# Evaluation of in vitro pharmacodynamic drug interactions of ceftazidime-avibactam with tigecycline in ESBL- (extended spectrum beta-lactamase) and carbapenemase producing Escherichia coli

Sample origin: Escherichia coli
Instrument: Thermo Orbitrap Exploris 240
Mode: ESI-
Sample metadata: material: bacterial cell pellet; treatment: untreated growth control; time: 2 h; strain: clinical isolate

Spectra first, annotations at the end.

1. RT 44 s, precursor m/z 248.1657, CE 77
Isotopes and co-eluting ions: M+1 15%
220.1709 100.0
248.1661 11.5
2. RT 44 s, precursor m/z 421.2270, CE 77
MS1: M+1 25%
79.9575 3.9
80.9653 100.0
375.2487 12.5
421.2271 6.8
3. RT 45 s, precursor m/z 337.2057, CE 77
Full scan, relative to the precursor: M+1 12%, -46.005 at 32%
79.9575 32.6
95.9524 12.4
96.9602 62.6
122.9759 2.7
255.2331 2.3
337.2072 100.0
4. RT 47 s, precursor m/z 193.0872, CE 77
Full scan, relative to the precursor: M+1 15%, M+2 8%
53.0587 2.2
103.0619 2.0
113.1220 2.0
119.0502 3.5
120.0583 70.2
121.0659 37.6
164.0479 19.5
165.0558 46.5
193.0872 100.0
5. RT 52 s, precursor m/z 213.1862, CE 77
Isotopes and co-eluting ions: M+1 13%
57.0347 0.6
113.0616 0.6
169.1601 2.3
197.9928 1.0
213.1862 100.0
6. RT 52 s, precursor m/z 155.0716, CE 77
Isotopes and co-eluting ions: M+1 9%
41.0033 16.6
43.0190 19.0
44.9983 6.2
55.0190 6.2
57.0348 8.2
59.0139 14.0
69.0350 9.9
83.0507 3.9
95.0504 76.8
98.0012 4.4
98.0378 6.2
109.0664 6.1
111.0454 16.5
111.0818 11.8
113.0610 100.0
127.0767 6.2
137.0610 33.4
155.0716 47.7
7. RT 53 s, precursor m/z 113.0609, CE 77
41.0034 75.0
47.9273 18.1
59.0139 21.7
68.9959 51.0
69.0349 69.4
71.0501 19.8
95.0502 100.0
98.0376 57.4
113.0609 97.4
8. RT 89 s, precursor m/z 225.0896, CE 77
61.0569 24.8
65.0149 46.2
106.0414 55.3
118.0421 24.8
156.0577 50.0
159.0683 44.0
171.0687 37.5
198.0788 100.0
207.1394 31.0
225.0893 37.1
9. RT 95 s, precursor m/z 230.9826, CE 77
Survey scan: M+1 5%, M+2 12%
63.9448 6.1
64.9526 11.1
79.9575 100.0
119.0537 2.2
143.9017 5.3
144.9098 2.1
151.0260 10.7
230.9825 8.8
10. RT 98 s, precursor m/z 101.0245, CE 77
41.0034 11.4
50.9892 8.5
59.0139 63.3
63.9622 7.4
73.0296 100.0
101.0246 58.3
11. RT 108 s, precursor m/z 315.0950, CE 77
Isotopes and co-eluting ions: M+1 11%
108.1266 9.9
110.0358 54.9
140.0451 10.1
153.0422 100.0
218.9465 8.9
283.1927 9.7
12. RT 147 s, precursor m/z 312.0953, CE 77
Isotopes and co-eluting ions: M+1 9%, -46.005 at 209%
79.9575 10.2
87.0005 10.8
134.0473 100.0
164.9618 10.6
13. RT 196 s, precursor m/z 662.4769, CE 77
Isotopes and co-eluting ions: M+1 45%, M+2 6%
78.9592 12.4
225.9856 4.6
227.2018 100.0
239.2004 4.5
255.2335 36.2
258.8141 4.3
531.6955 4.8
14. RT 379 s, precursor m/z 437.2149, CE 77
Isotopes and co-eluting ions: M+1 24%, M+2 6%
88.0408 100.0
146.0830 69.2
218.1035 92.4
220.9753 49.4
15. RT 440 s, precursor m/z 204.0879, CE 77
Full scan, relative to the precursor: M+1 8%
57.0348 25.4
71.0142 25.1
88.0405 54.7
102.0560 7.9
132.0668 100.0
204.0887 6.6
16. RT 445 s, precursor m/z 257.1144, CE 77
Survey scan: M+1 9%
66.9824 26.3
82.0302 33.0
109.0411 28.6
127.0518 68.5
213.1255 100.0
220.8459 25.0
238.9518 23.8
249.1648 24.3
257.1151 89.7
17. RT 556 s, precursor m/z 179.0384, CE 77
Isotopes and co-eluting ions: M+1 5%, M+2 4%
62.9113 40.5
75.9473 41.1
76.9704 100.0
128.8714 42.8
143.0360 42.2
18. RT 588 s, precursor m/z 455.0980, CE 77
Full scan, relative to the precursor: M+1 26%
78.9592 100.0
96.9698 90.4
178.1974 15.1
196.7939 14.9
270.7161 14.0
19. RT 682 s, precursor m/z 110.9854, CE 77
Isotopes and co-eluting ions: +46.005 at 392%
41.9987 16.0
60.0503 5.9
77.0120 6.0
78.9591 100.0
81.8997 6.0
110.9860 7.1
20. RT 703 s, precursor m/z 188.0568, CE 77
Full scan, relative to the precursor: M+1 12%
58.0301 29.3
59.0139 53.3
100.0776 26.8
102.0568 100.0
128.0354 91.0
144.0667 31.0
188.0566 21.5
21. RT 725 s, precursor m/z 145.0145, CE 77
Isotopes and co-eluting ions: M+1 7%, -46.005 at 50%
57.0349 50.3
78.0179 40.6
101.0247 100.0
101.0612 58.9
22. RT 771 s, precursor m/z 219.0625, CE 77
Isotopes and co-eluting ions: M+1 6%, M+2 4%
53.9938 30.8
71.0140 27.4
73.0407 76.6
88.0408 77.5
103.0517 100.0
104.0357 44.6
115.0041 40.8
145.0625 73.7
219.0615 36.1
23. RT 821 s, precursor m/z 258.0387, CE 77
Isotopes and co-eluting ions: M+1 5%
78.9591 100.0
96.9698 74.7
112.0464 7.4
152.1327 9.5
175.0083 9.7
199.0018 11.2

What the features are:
1 (248.1657): The ion is C15H22NO2-.
Peaks:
  220.1709 C14H22NO-
  248.1661 precursor
2 (421.2270): Ion C20H37O7S-, likely [M-H]- of C20H38O7S; structure open. Class: Fatty Acyls.
Peaks:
  80.9653 HO3S-
  421.2271 precursor
Candidates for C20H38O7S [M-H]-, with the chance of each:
  Docusate, CCCCC(CC)COC(=O)CC(C(=O)OCC(CC)CCCC)S(=O)(=O)O (30%)
  1,4-dioctoxy-1,4-dioxobutane-2-sulfonic acid, CCCCCCCCOC(=O)CC(C(=O)OCCCCCCCC)S(=O)(=O)O (13%)
  CC(COC(=O)CC(C(=O)OCC(C)CC(C)(C)C)S(=O)(=O)O)CC(C)(C)C (9%)
  CCCC(C)C(CC)OC(=O)CC(C(=O)OC(CC)C(C)CCC)S(=O)(=O)O (8%)
  1,4-bis(3,4-dimethylhexoxy)-1,4-dioxobutane-2-sulfonic acid, CCC(C)C(C)CCOC(=O)CC(C(=O)OCCC(C)C(C)CC)S(=O)(=O)O (4%)
  other (36%)
3 (337.2057): The ion is C16H33O5S-. Class: Organic sulfuric acids and derivatives.
Peaks:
  96.9602 HO4S-
  122.9759 C2H3O4S-
  337.2072 precursor
4 (193.0872): Ion C11H13O3-, likely [M-H]- of C11H14O3; structure open. Class: Benzene and substituted derivatives.
Peaks:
  119.0502 C8H7O-
  120.0583 C8H8O-•
  121.0659 C8H9O-
  164.0479 C9H8O3-•
  165.0558 C9H9O3-
  193.0872 precursor
5 (213.1862): Ion C13H25O2-, likely [M-H]- of C13H26O2; structure open. Class: Fatty Acyls.
Peaks:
  57.0347 C3H5O-
  113.0616 C6H9O2-
  169.1601 C11H21O-
  213.1862 precursor
6 (155.0716): The ion is C8H11O3-.
Peaks:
  41.0033 C2HO-
  43.0190 C2H3O-
  44.9983 CHO2-
  55.0190 C3H3O-
  57.0348 C3H5O-
  59.0139 C2H3O2-
  69.0350 C4H5O-
  95.0504 C6H7O-
  109.0664 C7H9O-
  111.0454 C6H7O2-
  111.0818 C7H11O-
  113.0610 C6H9O2-
  127.0767 C7H11O2-
  137.0610 C8H9O2-
  155.0716 precursor
7 (113.0609): The ion is C6H9O2-. Class: Organooxygen compounds.
Peaks:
  41.0034 C2HO-
  59.0139 C2H3O2-
  69.0349 C4H5O-
  71.0501 C4H7O-
  95.0502 C6H7O-
  113.0609 precursor
8 (225.0896): Ion C11H9N6-, likely [M-H]- of C11H10N6; structure open.
Peaks:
  65.0149 C3HN2-
  106.0414 C5H4N3-
  118.0421 C6H4N3-
  156.0577 C9H6N3-
  159.0683 C8H7N4-
  171.0687 C9H7N4-
  198.0788 C10H8N5-
  225.0893 precursor
9 (230.9826): Ion C5H11O4S3-, likely [M-H]- of C5H12O4S3; structure open. Class: Sulfenyl compounds.
Peaks:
  64.9526 HS2-
  151.0260 C5H11OS2-
  230.9825 precursor
10 (101.0245): The ion is C4H5O3-.
Peaks:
  41.0034 C2HO-
  59.0139 C2H3O2-
  73.0296 C3H5O2-
  101.0246 precursor
11 (315.0950): The ion is C11H15N4O7-.
Peaks:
  110.0358 C4H4N3O-
  153.0422 C5H5N4O2-
12 (312.0953): The ion is C11H14N5O6-.
Peaks:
  134.0473 C5H4N5-
13 (662.4769): Ion C35H69NO8P-, likely [M-H]- of C35H70NO8P; structure open. Class: Glycerophospholipids.
Peaks:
  78.9592 O3P-
  227.2018 C14H27O2-
  255.2335 C16H31O2-
14 (437.2149): The ion is C18H33N2O10-. Class: Organooxygen compounds.
Peaks:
  88.0408 C3H6NO2-
  146.0830 C6H12NO3-
  218.1035 C9H16NO5-
15 (204.0879): The ion is C8H14NO5-.
Peaks:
  57.0348 C3H5O-
  71.0142 C3H3O2-
  88.0405 C3H6NO2-
  102.0560 C4H8NO2-
  132.0668 C5H10NO3-
  204.0887 precursor
16 (257.1144): Ion C11H17N2O5-, likely [M-H]- of C11H18N2O5; structure open. Class: Carboxylic acids and derivatives.
Peaks:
  82.0302 C4H4NO-
  109.0411 C5H5N2O-
  127.0518 C5H7N2O2-
  213.1255 C10H17N2O3-
  257.1151 precursor
17 (179.0384): The ion is C6H11O4S-.
Peaks:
  76.9704 CHO2S-
  143.0360 C6H7O4-
18 (455.0980): Best structure, with high confidence: flavin mononucleotide, Cc1cc2nc3c(O)nc(=O)nc-3n(CC(O)C(O)C(O)COP(=O)(O)O)c2cc1C (C17H21N4O9P, [M-H]-). Class: Pteridines and derivatives.
Peaks:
  78.9592 O3P- metaphosphate
  96.9698 H2O4P- dihydrogen phosphate
Candidates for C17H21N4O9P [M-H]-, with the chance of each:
  flavin mononucleotide, Cc1cc2nc3c(O)nc(=O)nc-3n(CC(O)C(O)C(O)COP(=O)(O)O)c2cc1C (97%)
  other (3%)
19 (110.9854): Ion CH4O4P-, likely [M-H]- of CH5O4P; structure open.
Peaks:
  78.9591 O3P-
  110.9860 precursor
Candidates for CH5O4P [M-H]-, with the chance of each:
  Methyl dihydrogen phosphate, COP(=O)(O)O (41%)
  (Hydroxymethyl)phosphonic acid, O=P(O)(O)CO (23%)
  other (36%)
20 (188.0568): Neutral formula C7H11NO5 ([M-H]-); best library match N-acetyl-dl-glutamic acid, SMILES CC(O)=NC(CCC(=O)O)C(=O)O. Class: Carboxylic acids and derivatives.
Peaks:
  58.0301 C2H4NO-
  59.0139 C2H3O2- acetate or sugar cross-ring ion
  100.0776 C5H10NO-
  102.0568 C4H8NO2-
  128.0354 C5H6NO3- from *CC(N=C(C)O)C(=O)O
  144.0667 C6H10NO3-
  188.0566 precursor
21 (145.0145): The ion is C5H5O5-.
Peaks:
  57.0349 C3H5O-
  101.0247 C4H5O3-
22 (219.0625): The ion is C7H11N2O6-. Class: Carboxylic acids and derivatives.
Peaks:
  71.0140 C3H3O2-
  73.0407 C2H5N2O-
  88.0408 C3H6NO2-
  103.0517 C3H7N2O2-
  104.0357 C3H6NO3-
  115.0041 C4H3O4-
  145.0625 C5H9N2O3-
  219.0615 precursor
23 (258.0387): Ion C6H13NO8P-, likely [M-H]- of C6H14NO8P; structure open.
Peaks:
  78.9591 O3P-
  96.9698 H2O4P-
  199.0018 C4H8O7P-
Candidates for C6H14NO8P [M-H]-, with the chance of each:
  Glucosamine 6-phosphate, NC1C(O)OC(COP(=O)(O)O)C(O)C1O (28%)
  NC(C=O)C(O)C(O)C(O)COP(=O)(O)O (10%)
  NC1OC(COP(=O)(O)O)C(O)C(O)C1O (5%)
  other (57%)
